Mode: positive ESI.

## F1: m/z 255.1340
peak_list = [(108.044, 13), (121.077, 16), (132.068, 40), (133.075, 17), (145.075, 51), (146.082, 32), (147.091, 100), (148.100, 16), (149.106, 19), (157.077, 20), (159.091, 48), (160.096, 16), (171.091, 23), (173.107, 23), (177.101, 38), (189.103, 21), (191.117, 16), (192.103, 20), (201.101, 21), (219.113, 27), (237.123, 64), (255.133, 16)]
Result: Likely formula C12H18N2O4 ([M+H]+, ion C12H19N2O4+). Confidence 0.96. Elutes at 44 s.
Annotated peaks: 108.044 C6H6NO+ (C6H13NO3 lost) | 132.068 C8H8N2+• | 133.075 C8H9N2+ (C4H10O4 lost) | 145.075 C9H9N2+ (C3H10O4 lost) | 146.082 C6H12NO3+ (C6H7NO lost) | 147.091 C9H11N2+ (C3H8O4 lost) | 148.100 C9H12N2+• | 149.106 C9H13N2+ (C3H6O4 lost) | 157.077 C10H9N2+ (C2H10O4 lost) | 159.091 C10H11N2+ (C2H8O4 lost) | 171.091 C11H11N2+ (CH8O4 lost) | 173.107 C11H13N2+ (CH6O4 lost) | 177.101 C10H13N2O+ (C2H6O3 lost) | 189.103 C11H13N2O+ (CH6O3 lost) | 191.117 C11H15N2O+ (CH2O2 + H2O lost) | 192.103 C11H14NO2+ (CH5NO2 lost) | 201.101 C12H13N2O+ (3 H2O lost) | 219.113 C12H15N2O2+ (2 H2O lost) | 237.123 C12H17N2O3+ (H2O lost) | 255.133 C12H19N2O4+ precursor

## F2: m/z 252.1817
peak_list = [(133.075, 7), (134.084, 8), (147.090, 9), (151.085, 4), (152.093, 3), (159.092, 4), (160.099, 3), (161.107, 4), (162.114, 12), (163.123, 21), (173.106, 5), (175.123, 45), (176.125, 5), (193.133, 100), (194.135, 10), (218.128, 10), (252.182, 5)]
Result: Likely formula C12H21N5O ([M+H]+, ion C12H22N5O+). Confidence 0.93. Elutes at 74 s.
Annotated peaks: 133.075 C8H9N2+ (C4H13N3O lost) | 161.107 C10H13N2+ (C2H9N3O lost) | 162.114 C10H14N2+• | 163.123 C10H15N2+ (C2H7N3O lost) | 173.106 C11H13N2+ (CH9N3O lost) | 175.123 C11H15N2+ (CH7N3O lost) | 193.133 C11H17N2O+ (CH5N3 lost) | 252.182 C12H22N5O+ precursor

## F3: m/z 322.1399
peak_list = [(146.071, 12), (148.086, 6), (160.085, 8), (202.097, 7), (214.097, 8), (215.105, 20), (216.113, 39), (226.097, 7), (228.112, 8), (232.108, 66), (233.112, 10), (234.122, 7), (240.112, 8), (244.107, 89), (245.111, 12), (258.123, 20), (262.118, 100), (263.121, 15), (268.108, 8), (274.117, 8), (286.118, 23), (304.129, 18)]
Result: Likely formula C15H19N3O5 ([M+H]+, ion C15H20N3O5+). Confidence 0.98. Elutes at 39 s.
Annotated peaks: 146.071 C8H8N3+ (C7H12O5 lost) | 148.086 C8H10N3+ (C7H10O5 lost) | 160.085 C9H10N3+ (C6H10O5 lost) | 202.097 C11H12N3O+ (C4H8O4 lost) | 214.097 C12H12N3O+ (C3H8O4 lost) | 215.105 C14H15O2+ (CH5N3O3 lost) | 216.113 C12H14N3O+ (C3H6O4 lost) | 226.097 C13H12N3O+ (C2H8O4 lost) | 228.112 C13H14N3O+ (C2H6O4 lost) | 232.108 C12H14N3O2+ (C3H6O3 lost) | 234.122 C12H16N3O2+ (C3H4O3 lost) | 240.112 C14H14N3O+ (CH6O4 lost) | 244.107 C13H14N3O2+ (C2H6O3 lost) | 258.123 C14H16N3O2+ (CH2O2 + H2O lost) | 262.118 C13H16N3O3+ (C2H4O2 lost) | 268.108 C15H14N3O2+ (3 H2O lost) | 274.117 C14H16N3O3+ (CH4O2 lost) | 286.118 C15H16N3O3+ (2 H2O lost) | 304.129 C15H18N3O4+ (H2O lost)

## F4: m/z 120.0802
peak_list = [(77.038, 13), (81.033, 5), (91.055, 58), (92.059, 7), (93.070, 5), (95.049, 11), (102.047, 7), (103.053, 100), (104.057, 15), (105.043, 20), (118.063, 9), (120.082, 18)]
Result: Composition C8H10N+; not identified further. Confidence 1.00. Elutes at 32 s.
Annotated peaks: 77.038 C6H5+ (C2H5N lost) | 91.055 C7H7+ (CH3N lost) | 93.070 C7H9+ (HCN lost) | 103.053 C8H7+ (NH3 lost)

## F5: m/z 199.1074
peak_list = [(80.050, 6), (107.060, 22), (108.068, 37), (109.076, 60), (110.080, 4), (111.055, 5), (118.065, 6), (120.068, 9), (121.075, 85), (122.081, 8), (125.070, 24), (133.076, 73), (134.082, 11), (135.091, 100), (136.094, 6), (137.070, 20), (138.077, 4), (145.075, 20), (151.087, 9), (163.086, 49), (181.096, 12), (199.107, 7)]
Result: Composition C9H15N2O3+; not identified further. Likely class: Diazines. Confidence 1.00. Elutes at 31 s.
Annotated peaks: 80.050 C5H6N+ (C4H9NO3 lost) | 107.060 C6H7N2+ (C3H8O3 lost) | 108.068 C6H8N2+• | 109.076 C6H9N2+ (C3H6O3 lost) | 111.055 C5H7N2O+ (C4H8O2 lost) | 118.065 C8H8N+ (CH7NO3 lost) | 121.075 C7H9N2+ (C2H6O3 lost) | 125.070 C6H9N2O+ (C3H6O2 lost) | 133.076 C8H9N2+ (CH6O3 lost) | 135.091 C8H11N2+ (CH2O2 + H2O lost) | 137.070 C7H9N2O+ (C2H6O2 lost) | 145.075 C9H9N2+ (3 H2O lost) | 151.087 C8H11N2O+ (CH4O2 lost) | 163.086 C9H11N2O+ (2 H2O lost) | 181.096 C9H13N2O2+ (H2O lost) | 199.107 C9H15N2O3+ precursor

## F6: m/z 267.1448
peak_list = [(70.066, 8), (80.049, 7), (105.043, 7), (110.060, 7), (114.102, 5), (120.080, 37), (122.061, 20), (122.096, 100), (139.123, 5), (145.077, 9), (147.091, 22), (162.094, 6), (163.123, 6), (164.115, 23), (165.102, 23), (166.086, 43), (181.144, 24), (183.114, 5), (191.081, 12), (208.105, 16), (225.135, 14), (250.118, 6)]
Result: Likely formula C12H18N4O3 ([M+H]+, ion C12H19N4O3+). Confidence 0.77. Elutes at 68 s.
Annotated peaks: 70.066 C4H8N+ (C8H11N3O3 lost) | 80.049 C5H6N+ (C7H13N3O3 lost) | 105.043 C6H5N2+ (C6H14N2O3 lost) | 110.060 C6H8NO+ (C6H11N3O2 lost) | 114.102 C5H12N3+ (C7H7NO3 lost) | 120.080 C8H10N+ (C4H9N3O3 lost) | 122.096 C8H12N+ (C4H7N3O3 lost) | 139.123 C8H15N2+ (C4H4N2O3 lost) | 145.077 C9H9N2+ (C3H10N2O3 lost) | 147.091 C9H11N2+ (C3H8N2O3 lost) | 163.123 C10H15N2+ (C2H4N2O3 lost) | 165.102 C9H13N2O+ (C3H6N2O2 lost) | 166.086 C9H12NO2+ (C3H7N3O lost) | 181.144 C9H17N4+ (C3H2O3 lost) | 191.081 C10H11N2O2+ (C2H8N2O lost) | 225.135 C10H17N4O2+ (C2H2O lost) | 250.118 C12H16N3O3+ (NH3 lost)

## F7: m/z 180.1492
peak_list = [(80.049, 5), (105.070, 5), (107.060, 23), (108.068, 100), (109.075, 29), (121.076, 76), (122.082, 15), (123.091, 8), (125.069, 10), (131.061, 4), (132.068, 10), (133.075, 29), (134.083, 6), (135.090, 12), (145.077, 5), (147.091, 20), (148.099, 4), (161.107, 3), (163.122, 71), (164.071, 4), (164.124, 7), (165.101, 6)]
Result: Likely formula C10H17N3 ([M+H]+, ion C10H18N3+). Confidence 0.87. Elutes at 56 s.
Annotated peaks: 80.049 C5H6N+ (C5H12N2 lost) | 105.070 C8H9+ (C2H9N3 lost) | 107.060 C6H7N2+ (C4H11N lost) | 108.068 C6H8N2+• | 109.075 C6H9N2+ (C4H9N lost) | 121.076 C7H9N2+ (C3H9N lost) | 122.082 C7H10N2+• | 123.091 C7H11N2+ (C3H7N lost) | 163.122 C10H15N2+ (NH3 lost)

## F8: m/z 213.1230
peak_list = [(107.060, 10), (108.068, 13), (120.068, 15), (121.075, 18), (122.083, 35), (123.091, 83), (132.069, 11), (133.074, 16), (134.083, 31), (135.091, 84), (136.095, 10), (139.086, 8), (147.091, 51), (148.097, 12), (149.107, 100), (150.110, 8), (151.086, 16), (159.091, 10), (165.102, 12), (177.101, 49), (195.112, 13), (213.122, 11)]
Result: Likely formula C10H16N2O3 ([M+H]+, ion C10H17N2O3+). Confidence 0.98. Elutes at 60 s.
Annotated peaks: 107.060 C6H7N2+ (C4H10O3 lost) | 108.068 C6H8N2+• | 120.068 C7H8N2+• | 121.075 C7H9N2+ (C3H8O3 lost) | 122.083 C7H10N2+• | 123.091 C7H11N2+ (C3H6O3 lost) | 132.069 C8H8N2+• | 134.083 C8H10N2+• | 135.091 C8H11N2+ (C2H6O3 lost) | 139.086 C7H11N2O+ (C3H6O2 lost) | 147.091 C9H11N2+ (CH6O3 lost) | 149.107 C9H13N2+ (CH2O2 + H2O lost) | 151.086 C8H11N2O+ (C2H6O2 lost) | 159.091 C10H11N2+ (3 H2O lost) | 165.102 C9H13N2O+ (CH4O2 lost) | 177.101 C10H13N2O+ (2 H2O lost) | 195.112 C10H15N2O2+ (H2O lost) | 213.122 C10H17N2O3+ precursor
Structure candidates for C10H16N2O3 [M+H]+, most likely first: 13% 4-(5,6-dimethylpyrazin-2-yl)butane-1,2,3-triol, Cc1ncc(CC(O)C(O)CO)nc1C | 6% Cc1cnc(C)c(CC(O)C(O)CO)n1 (in silico) | 3% Cc1cnc(CC(O)C(O)CO)c(C)n1 (in silico) | 78% none of these

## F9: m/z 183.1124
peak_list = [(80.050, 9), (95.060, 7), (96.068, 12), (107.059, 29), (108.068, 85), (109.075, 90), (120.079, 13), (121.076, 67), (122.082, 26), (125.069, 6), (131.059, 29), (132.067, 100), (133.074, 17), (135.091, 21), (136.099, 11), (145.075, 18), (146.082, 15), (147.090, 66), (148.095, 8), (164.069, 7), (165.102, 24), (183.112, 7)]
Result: Likely formula C9H14N2O2 ([M+H]+, ion C9H15N2O2+). Likely class: Diazines. Confidence 0.98. Elutes at 58 s.
Annotated peaks: 80.050 C5H6N+ (C4H9NO2 lost) | 95.060 C5H7N2+ (C4H8O2 lost) | 107.059 C6H7N2+ (C3H8O2 lost) | 108.068 C6H8N2+• | 109.075 C6H9N2+ (C3H6O2 lost) | 121.076 C7H9N2+ (C2H6O2 lost) | 131.059 C8H7N2+ (CH8O2 lost) | 132.067 C8H8N2+• | 133.074 C8H9N2+ (CH6O2 lost) | 135.091 C8H11N2+ (CH4O2 lost) | 136.099 C8H12N2+• | 146.082 C9H10N2+• | 165.102 C9H13N2O+ (H2O lost) | 183.112 C9H15N2O2+ precursor

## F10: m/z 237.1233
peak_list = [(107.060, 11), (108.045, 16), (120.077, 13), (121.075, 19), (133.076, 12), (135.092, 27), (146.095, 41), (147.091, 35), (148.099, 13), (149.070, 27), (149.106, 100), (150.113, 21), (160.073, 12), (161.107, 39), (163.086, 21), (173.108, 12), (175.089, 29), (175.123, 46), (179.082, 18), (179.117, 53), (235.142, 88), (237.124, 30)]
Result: Composition C12H17N2O3+; not identified further. Confidence 0.99. Elutes at 44 s.
Annotated peaks: 107.060 C6H7N2+ (C6H10O3 lost) | 108.045 C6H6NO+ (C6H11NO2 lost) | 121.075 C7H9N2+ (C5H8O3 lost) | 133.076 C8H9N2+ (C4H8O3 lost) | 135.092 C8H11N2+ (C4H6O3 lost) | 146.095 C10H12N+ (C2H5NO3 lost) | 147.091 C9H11N2+ (C3H6O3 lost) | 149.070 C8H9N2O+ (C4H8O2 lost) | 149.106 C9H13N2+ (C3H4O3 lost) | 161.107 C10H13N2+ (C2H4O3 lost) | 163.086 C9H11N2O+ (C3H6O2 lost) | 175.123 C11H15N2+ (CH2O3 lost) | 179.082 C9H11N2O2+ (C3H6O lost) | 179.117 C10H15N2O+ (C2H2O2 lost) | 237.124 C12H17N2O3+ precursor

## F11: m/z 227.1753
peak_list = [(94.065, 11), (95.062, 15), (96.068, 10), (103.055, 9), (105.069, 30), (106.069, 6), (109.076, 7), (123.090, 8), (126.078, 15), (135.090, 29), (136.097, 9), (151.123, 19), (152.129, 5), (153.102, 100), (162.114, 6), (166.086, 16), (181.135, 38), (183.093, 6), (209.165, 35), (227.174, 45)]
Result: Likely formula C12H22N2O2 ([M+H]+, ion C12H23N2O2+). Confidence 0.94. Elutes at 71 s.
Annotated peaks: 94.065 C6H8N+ (C6H15NO2 lost) | 103.055 C8H7+ (C4H16N2O2 lost) | 105.069 C8H9+ (C4H14N2O2 lost) | 109.076 C6H9N2+ (C6H14O2 lost) | 123.090 C7H11N2+ (C5H12O2 lost) | 151.123 C9H15N2+ (C3H8O2 lost) | 153.102 C8H13N2O+ (C4H10O lost) | 209.165 C12H21N2O+ (H2O lost) | 227.174 C12H23N2O2+ precursor

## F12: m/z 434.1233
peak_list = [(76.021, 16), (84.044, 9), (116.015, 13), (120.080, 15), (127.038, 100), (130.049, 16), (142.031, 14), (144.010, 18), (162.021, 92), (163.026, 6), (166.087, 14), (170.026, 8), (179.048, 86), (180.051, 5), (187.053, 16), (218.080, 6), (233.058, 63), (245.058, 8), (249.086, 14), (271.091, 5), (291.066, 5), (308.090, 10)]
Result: Likely formula C16H23N3O9S ([M+H]+, ion C16H24N3O9S+). Confidence 0.95. Elutes at 32 s.
Annotated peaks: 76.021 C2H6NS+ | 84.044 C4H6NO+ | 116.015 C4H6NOS+ | 120.080 C8H10N+ | 127.038 C6H7O3+ | 130.049 C5H8NO3+ | 142.031 C6H8NOS+ | 144.010 C5H6NO2S+ | 162.021 C5H8NO3S+ | 170.026 C7H8NO2S+ | 218.080 C12H12NO3+ | 245.058 C9H13N2O4S+ (C7H11NO5 lost) | 249.086 C12H13N2O4+ (C4H11NO5S lost) | 271.091 C11H15N2O6+ (C5H9NO3S lost) | 308.090 C10H18N3O6S+ (C6H6O3 lost)

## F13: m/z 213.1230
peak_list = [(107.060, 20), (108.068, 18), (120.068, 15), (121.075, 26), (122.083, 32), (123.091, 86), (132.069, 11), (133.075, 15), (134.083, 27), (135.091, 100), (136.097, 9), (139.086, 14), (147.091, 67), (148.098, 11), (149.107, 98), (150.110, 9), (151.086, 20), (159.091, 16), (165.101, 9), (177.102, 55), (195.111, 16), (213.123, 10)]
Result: Likely formula C10H16N2O3 ([M+H]+, ion C10H17N2O3+). Likely class: Diazines. Confidence 0.98. Elutes at 61 s.
Annotated peaks: 107.060 C6H7N2+ (C4H10O3 lost) | 108.068 C6H8N2+• | 120.068 C7H8N2+• | 121.075 C7H9N2+ (C3H8O3 lost) | 122.083 C7H10N2+• | 123.091 C7H11N2+ (C3H6O3 lost) | 133.075 C8H9N2+ (C2H8O3 lost) | 134.083 C8H10N2+• | 135.091 C8H11N2+ (C2H6O3 lost) | 136.097 C5H14NO3+ (C5H3N lost) | 139.086 C7H11N2O+ (C3H6O2 lost) | 147.091 C9H11N2+ (CH6O3 lost) | 149.107 C9H13N2+ (CH2O2 + H2O lost) | 151.086 C8H11N2O+ (C2H6O2 lost) | 159.091 C10H11N2+ (3 H2O lost) | 165.101 C9H13N2O+ (CH4O2 lost) | 177.102 C10H13N2O+ (2 H2O lost) | 195.111 C10H15N2O2+ (H2O lost) | 213.123 C10H17N2O3+ precursor
Structure candidates for C10H16N2O3 [M+H]+, most likely first: 13% 4-(5,6-dimethylpyrazin-2-yl)butane-1,2,3-triol, Cc1ncc(CC(O)C(O)CO)nc1C | 6% Cc1cnc(C)c(CC(O)C(O)CO)n1 (in silico) | 3% Cc1cnc(CC(O)C(O)CO)c(C)n1 (in silico) | 78% none of these

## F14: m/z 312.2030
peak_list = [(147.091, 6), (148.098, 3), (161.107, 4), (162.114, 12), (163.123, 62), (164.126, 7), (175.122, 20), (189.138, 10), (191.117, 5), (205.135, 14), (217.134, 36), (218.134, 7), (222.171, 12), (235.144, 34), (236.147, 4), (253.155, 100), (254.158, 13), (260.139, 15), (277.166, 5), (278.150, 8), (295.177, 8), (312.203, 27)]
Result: Tentative composition C14H26N5O3+. Confidence 0.59. Elutes at 50 s.
Annotated peaks: 147.091 C9H11N2+ (C5H15N3O3 lost) | 161.107 C10H13N2+ (C4H13N3O3 lost) | 162.114 C10H14N2+• | 163.123 C10H15N2+ (C4H11N3O3 lost) | 175.122 C11H15N2+ (C3H11N3O3 lost) | 189.138 C12H17N2+ (C2H9N3O3 lost) | 191.117 C11H15N2O+ (C3H11N3O2 lost) | 217.134 C13H17N2O+ (CH9N3O2 lost) | 222.171 C11H20N5+ (C3H6O3 lost) | 235.144 C13H19N2O2+ (CH7N3O lost) | 253.155 C13H21N2O3+ (CH5N3 lost) | 277.166 C14H21N4O2+ (H2O + NH3 lost) | 295.177 C14H23N4O3+ (NH3 lost) | 312.203 C14H26N5O3+ precursor

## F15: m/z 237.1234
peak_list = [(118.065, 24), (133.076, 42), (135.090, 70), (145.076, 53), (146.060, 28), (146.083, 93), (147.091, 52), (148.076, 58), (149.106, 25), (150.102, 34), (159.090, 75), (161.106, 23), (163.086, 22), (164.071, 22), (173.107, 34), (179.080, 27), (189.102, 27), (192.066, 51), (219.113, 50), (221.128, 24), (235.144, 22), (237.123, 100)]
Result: Tentative composition C12H17N2O3+. Confidence 0.84. Elutes at 30 s.
Annotated peaks: 118.065 C8H8N+ (C4H9NO3 lost) | 133.076 C8H9N2+ (C4H8O3 lost) | 135.090 C8H11N2+ (C4H6O3 lost) | 145.076 C9H9N2+ (C3H8O3 lost) | 146.060 C9H8NO+ (C3H9NO2 lost) | 146.083 C9H10N2+• | 147.091 C9H11N2+ (C3H6O3 lost) | 148.076 C9H10NO+ (C3H7NO2 lost) | 149.106 C9H13N2+ (C3H4O3 lost) | 159.090 C10H11N2+ (C2H6O3 lost) | 161.106 C10H13N2+ (C2H4O3 lost) | 163.086 C9H11N2O+ (C3H6O2 lost) | 164.071 C9H10NO2+ (C3H7NO lost) | 173.107 C11H13N2+ (CH2O2 + H2O lost) | 179.080 C9H11N2O2+ (C3H6O lost) | 189.102 C11H13N2O+ (CH4O2 lost) | 219.113 C12H15N2O2+ (H2O lost) | 237.123 C12H17N2O3+ precursor

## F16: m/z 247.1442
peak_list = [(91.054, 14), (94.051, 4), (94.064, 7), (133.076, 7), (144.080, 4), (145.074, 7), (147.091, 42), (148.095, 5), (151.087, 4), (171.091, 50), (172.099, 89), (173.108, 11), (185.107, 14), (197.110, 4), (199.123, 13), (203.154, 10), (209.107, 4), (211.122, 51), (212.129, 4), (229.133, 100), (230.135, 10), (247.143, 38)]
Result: Composition C14H19N2O2+; not identified further. Confidence 0.99. Elutes at 79 s.
Annotated peaks: 91.054 C7H7+ (C7H12N2O2 lost) | 94.064 C6H8N+ (C8H11NO2 lost) | 133.076 C8H9N2+ (C6H10O2 lost) | 147.091 C9H11N2+ (C5H8O2 lost) | 171.091 C11H11N2+ (C3H8O2 lost) | 172.099 C11H12N2+• | 185.107 C12H13N2+ (C2H6O2 lost) | 199.123 C13H15N2+ (CH4O2 lost) | 203.154 C13H19N2+ (CO2 lost) | 211.122 C14H15N2+ (2 H2O lost) | 229.133 C14H17N2O+ (H2O lost) | 247.143 C14H19N2O2+ precursor

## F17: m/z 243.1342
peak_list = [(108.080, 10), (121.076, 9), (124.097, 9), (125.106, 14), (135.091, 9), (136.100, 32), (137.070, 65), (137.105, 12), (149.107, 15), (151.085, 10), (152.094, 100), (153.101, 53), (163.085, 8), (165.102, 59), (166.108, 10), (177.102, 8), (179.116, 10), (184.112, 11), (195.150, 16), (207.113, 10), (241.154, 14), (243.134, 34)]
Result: Likely formula C11H18N2O4 ([M+H]+, ion C11H19N2O4+). Confidence 0.99. Elutes at 62 s.
Annotated peaks: 108.080 C7H10N+ (C4H9NO4 lost) | 121.076 C7H9N2+ (C4H10O4 lost) | 125.106 C7H13N2+ (C4H6O4 lost) | 135.091 C8H11N2+ (C3H8O4 lost) | 136.100 C8H12N2+• | 137.070 C7H9N2O+ (C4H10O3 lost) | 149.107 C9H13N2+ (C2H6O4 lost) | 151.085 C8H11N2O+ (C3H8O3 lost) | 152.094 C8H12N2O+• | 153.101 C8H13N2O+ (C3H6O3 lost) | 163.085 C9H11N2O+ (C2H8O3 lost) | 165.102 C9H13N2O+ (C2H6O3 lost) | 177.102 C10H13N2O+ (CH6O3 lost) | 207.113 C11H15N2O2+ (2 H2O lost) | 243.134 C11H19N2O4+ precursor

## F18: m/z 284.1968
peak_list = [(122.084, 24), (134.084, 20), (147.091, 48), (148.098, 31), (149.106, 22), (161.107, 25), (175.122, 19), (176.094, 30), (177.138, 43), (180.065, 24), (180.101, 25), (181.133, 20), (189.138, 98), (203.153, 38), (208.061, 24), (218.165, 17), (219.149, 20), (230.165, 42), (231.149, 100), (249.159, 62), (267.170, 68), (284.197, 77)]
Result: Likely formula C14H25N3O3 ([M+H]+, ion C14H26N3O3+). Confidence 0.85. Elutes at 40 s.
Annotated peaks: 122.084 C7H10N2+• | 134.084 C8H10N2+• | 147.091 C9H11N2+ (C5H15NO3 lost) | 148.098 C9H12N2+• | 149.106 C9H13N2+ (C5H13NO3 lost) | 175.122 C11H15N2+ (C3H11NO3 lost) | 177.138 C11H17N2+ (C3H9NO3 lost) | 180.101 C10H14NO2+ (C4H12N2O lost) | 181.133 C10H17N2O+ (C4H9NO2 lost) | 189.138 C12H17N2+ (C2H9NO3 lost) | 203.153 C13H19N2+ (CH7NO3 lost) | 218.165 C13H20N3+ (CH6O3 lost) | 219.149 C13H19N2O+ (CH7NO2 lost) | 230.165 C14H20N3+ (3 H2O lost) | 231.149 C14H19N2O+ (2 H2O + NH3 lost) | 249.159 C14H21N2O2+ (H2O + NH3 lost) | 267.170 C14H23N2O3+ (NH3 lost) | 284.197 C14H26N3O3+ precursor

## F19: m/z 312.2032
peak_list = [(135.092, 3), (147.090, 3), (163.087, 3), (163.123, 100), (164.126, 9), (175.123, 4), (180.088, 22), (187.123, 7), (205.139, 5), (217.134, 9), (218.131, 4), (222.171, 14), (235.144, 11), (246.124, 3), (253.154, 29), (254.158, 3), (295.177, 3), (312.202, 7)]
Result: Ion C14H26N5O3+; neutral C14H25N5O3, RDBE 5; structure open. Elutes at 42 s.
Annotated peaks: 163.123 C10H15N2+ (C4H11N3O3 lost) | 175.123 C11H15N2+ (C3H11N3O3 lost) | 180.088 C7H10N5O+ (C7H16O2 lost) | 187.123 C12H15N2+ (C2H11N3O3 lost) | 217.134 C13H17N2O+ (CH9N3O2 lost) | 222.171 C11H20N5+ (C3H6O3 lost) | 235.144 C13H19N2O2+ (CH7N3O lost) | 253.154 C13H21N2O3+ (CH5N3 lost) | 312.202 C14H26N5O3+ precursor

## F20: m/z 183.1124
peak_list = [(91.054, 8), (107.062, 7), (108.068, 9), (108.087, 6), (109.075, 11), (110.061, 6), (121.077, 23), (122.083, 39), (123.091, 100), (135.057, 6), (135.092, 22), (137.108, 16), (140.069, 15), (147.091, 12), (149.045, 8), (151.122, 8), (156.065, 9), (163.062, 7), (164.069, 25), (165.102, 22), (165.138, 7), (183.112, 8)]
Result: Likely formula C9H14N2O2 ([M+H]+, ion C9H15N2O2+). Confidence 0.86. Elutes at 51 s.
Annotated peaks: 91.054 C7H7+ (C2H8N2O2 lost) | 109.075 C6H9N2+ (C3H6O2 lost) | 121.077 C7H9N2+ (C2H6O2 lost) | 122.083 C7H10N2+• | 123.091 C7H11N2+ (C2H4O2 lost) | 135.092 C8H11N2+ (CH4O2 lost) | 140.069 C7H10NO2+ (C2H5N lost) | 147.091 C9H11N2+ (2 H2O lost) | 165.102 C9H13N2O+ (H2O lost) | 183.112 C9H15N2O2+ precursor
Structure candidates for C9H14N2O2 [M+H]+, most likely first: 6% Cc1cnc(C)c(CC(O)CO)n1 (in silico) | 4% Cc1cnc(CC(O)CO)c(C)n1 (in silico) | 4% 3-(5,6-dimethylpyrazin-2-yl)propane-1,2-diol, Cc1ncc(CC(O)CO)nc1C (in silico) | 86% none of these

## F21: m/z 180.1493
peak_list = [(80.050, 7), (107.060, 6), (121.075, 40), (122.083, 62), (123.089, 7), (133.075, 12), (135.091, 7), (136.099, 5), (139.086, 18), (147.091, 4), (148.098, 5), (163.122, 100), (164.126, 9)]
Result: Likely formula C10H17N3 ([M+H]+, ion C10H18N3+). Confidence 0.95. Elutes at 48 s.
Annotated peaks: 80.050 C5H6N+ (C5H12N2 lost) | 107.060 C6H7N2+ (C4H11N lost) | 121.075 C7H9N2+ (C3H9N lost) | 122.083 C7H10N2+• | 135.091 C8H11N2+ (C2H7N lost) | 163.122 C10H15N2+ (NH3 lost)

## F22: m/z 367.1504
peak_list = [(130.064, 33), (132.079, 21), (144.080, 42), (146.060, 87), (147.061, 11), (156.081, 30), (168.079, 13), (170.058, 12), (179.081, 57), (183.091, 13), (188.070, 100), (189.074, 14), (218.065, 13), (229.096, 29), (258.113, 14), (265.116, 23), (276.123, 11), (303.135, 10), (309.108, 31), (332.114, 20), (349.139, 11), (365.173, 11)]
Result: Tentative: 1-beta-D-Glucopyranosyl-L-tryptophan (C17H22N2O7, [M+H]+), NC(Cc1cn(C2OC(CO)C(O)C(O)C2O)c2ccccc12)C(=O)O, or a close isomer. Elutes at 51 s.
Annotated peaks: 130.064 C9H8N+ | 132.079 C9H10N+ | 144.080 C10H10N+ | 146.060 C9H8NO+ | 156.081 C11H10N+ | 168.079 C12H10N+ (C5H13NO7 lost) | 170.058 C11H8NO+ (C6H15NO6 lost) | 183.091 C12H11N2+ (C5H12O7 lost) | 188.070 C11H10NO2+ (C6H13NO5 lost) | 218.065 C8H12NO6+ (C9H11NO lost) | 229.096 C13H13N2O2+ (C4H10O5 lost) | 258.113 C15H16NO3+ (C2H7NO4 lost) | 276.123 C15H18NO4+ (C2H5NO3 lost) | 332.114 C17H18NO6+ (H2O + NH3 lost)

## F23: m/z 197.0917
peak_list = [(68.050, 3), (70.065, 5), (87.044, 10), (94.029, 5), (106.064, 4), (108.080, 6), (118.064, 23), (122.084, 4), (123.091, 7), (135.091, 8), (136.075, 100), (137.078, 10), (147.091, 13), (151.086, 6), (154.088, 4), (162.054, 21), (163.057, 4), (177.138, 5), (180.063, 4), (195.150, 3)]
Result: Likely formula C9H12N2O3 ([M+H]+, ion C9H13N2O3+). Confidence 0.89. Elutes at 57 s.
Annotated peaks: 70.065 C4H8N+ (C5H5NO3 lost) | 87.044 C4H7O2+ (C5H6N2O lost) | 94.029 C5H4NO+ (C4H9NO2 lost) | 106.064 C7H8N+ (C2H5NO3 lost) | 108.080 C7H10N+ (C2H3NO3 lost) | 118.064 C8H8N+ (CH5NO3 lost) | 123.091 C7H11N2+ (C2H2O3 lost) | 135.091 C8H11N2+ (CH2O3 lost) | 136.075 C8H10NO+ (CH3NO2 lost) | 151.086 C8H11N2O+ (CH2O2 lost) | 162.054 C9H8NO2+ (H2O + NH3 lost)

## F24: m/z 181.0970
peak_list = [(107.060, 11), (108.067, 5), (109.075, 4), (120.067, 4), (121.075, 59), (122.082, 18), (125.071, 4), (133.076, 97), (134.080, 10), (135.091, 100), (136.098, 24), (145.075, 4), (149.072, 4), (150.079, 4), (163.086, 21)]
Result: Composition C9H13N2O2+; not identified further. Confidence 1.00. Elutes at 64 s.
Annotated peaks: 107.060 C6H7N2+ (C3H6O2 lost) | 121.075 C7H9N2+ (C2H4O2 lost) | 122.082 C7H10N2+• | 125.071 C6H9N2O+ (C3H4O lost) | 133.076 C8H9N2+ (CH4O2 lost) | 135.091 C8H11N2+ (CH2O2 lost) | 145.075 C9H9N2+ (2 H2O lost) | 163.086 C9H11N2O+ (H2O lost)

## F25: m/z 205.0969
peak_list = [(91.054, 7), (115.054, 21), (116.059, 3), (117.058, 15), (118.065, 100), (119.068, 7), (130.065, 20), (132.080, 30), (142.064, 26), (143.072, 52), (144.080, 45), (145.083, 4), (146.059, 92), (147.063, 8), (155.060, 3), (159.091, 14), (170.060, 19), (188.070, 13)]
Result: Neutral formula C11H12N2O2 ([M+H]+); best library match Tryptophan, SMILES NC(Cc1c[nH]c2ccccc12)C(=O)O. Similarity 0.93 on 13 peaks. Elutes at 55 s.
Annotated peaks: 91.054 C7H7+ (C4H6N2O2 lost) | 115.054 C9H7+ (C2H6N2O2 lost) | 117.058 C8H7N+• | 118.065 C8H8N+ from *c1c[nH]c2ccccc12 | 130.065 C9H8N+ indolylmethyl (quinolinium) | 132.080 C9H10N+ from *Cc1c[nH]c2ccccc12 | 142.064 C10H8N+ (CH5NO2 lost) | 143.072 C10H9N+• | 144.080 C10H10N+ (CH3NO2 lost) | 146.059 C9H8NO+ (C2H5NO lost) | 159.091 C10H11N2+ tryptophan immonium | 170.060 C11H8NO+ (H2O + NH3 lost) | 188.070 C11H10NO2+ (NH3 lost)

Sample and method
Organism: Solanum tuberosum
Acquired on: maXis
Preparation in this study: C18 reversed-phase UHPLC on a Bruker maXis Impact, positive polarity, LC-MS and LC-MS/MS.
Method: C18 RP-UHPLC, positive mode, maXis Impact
Data set: Food potato 2018
